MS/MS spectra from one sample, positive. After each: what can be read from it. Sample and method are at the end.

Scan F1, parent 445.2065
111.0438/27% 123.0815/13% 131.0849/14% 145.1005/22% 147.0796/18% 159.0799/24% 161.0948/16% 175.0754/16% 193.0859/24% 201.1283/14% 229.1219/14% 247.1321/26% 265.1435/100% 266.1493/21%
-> Level 3: C21H32O10 | [M+H]+ | CC(C=CC1(O)C2(C)COC1(C)CC(OC1OC(CO)C(O)C(O)C1O)C2)=CC(=O)O or isomer. (Prenol lipids). Eluted at 170 s.
Fragment ions: m/z 111.0438 C6H7O2+; m/z 131.0849 C10H11+; m/z 145.1005 C11H13+; m/z 147.0796 C10H11O+; m/z 159.0799 C11H11O+; m/z 175.0754 C11H11O2+; m/z 193.0859 C11H13O3+; m/z 201.1283 C14H17O+; m/z 229.1219 C15H17O2+; m/z 247.1321 C15H19O3+; m/z 265.1435 C15H21O4+

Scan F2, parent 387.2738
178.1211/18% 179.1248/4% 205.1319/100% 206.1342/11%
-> The ion is C20H36N4NaO2+. Confidence 0.98. Eluted at 213 s.
Fragment ions: m/z 205.1319 C10H18N2NaO+

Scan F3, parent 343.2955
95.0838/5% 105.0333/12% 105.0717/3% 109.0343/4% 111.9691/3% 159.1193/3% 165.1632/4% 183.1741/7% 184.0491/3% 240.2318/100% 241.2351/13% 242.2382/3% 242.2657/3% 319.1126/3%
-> The ion is C19H39N2O3+. Class: Carboxylic acids and derivatives. Confidence 1.00. Eluted at 275 s.
Fragment ions: m/z 105.0333 C7H5O+; m/z 183.1741 C12H23O+; m/z 240.2318 C15H30NO+

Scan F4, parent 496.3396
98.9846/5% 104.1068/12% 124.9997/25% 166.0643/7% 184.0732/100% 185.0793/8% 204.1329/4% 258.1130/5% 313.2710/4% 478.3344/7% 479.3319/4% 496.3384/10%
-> Fragments are those of a lysophosphatidylcholine. Mass fits LPC 16:0, C24H50NO7P, as [M+H]+. Eluted at 336 s.
Fragment ions: m/z 98.9846 H4O4P+; m/z 104.1068 C5H14NO+; m/z 124.9997 C2H6O4P+; m/z 166.0643 C12H8N+; m/z 184.0732 C5H15NO4P+; m/z 496.3384 precursor

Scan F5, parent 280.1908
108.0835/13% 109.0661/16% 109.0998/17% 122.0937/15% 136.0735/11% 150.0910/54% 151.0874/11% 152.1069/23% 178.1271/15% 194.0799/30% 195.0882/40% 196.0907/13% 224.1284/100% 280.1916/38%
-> Ion C16H26NO3+, likely [M+H]+ of C16H25NO3; structure open. Confidence 0.91. Eluted at 338 s.
Fragment ions: m/z 150.0910 C9H12NO+; m/z 152.1069 C9H14NO+; m/z 194.0799 C10H12NO3+ (loss of C6H14); m/z 195.0882 C10H13NO3+•; m/z 224.1284 C12H18NO3+ (loss of C4H8); m/z 280.1916 precursor

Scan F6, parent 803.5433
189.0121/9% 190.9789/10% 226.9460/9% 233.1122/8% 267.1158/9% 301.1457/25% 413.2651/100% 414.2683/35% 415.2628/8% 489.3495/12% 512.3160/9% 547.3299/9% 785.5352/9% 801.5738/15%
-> The ion is C48H76NaO8+. Confidence 0.97. Eluted at 470 s.
Fragment ions: m/z 190.9789 C3H4NaO8+; m/z 413.2651 C24H38NaO4+; m/z 547.3299 C31H47O8+; m/z 785.5352 C48H74NaO7+ (loss of H2O)

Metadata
Source given for the study: Homo sapiens
Acquired on: maXis
Preparation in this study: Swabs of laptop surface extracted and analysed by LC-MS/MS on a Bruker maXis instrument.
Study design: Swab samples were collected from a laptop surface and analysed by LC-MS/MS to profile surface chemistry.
Setting: laptop surface
Material: laptop surface swab
Project: laptop v3
Tags: Laptop
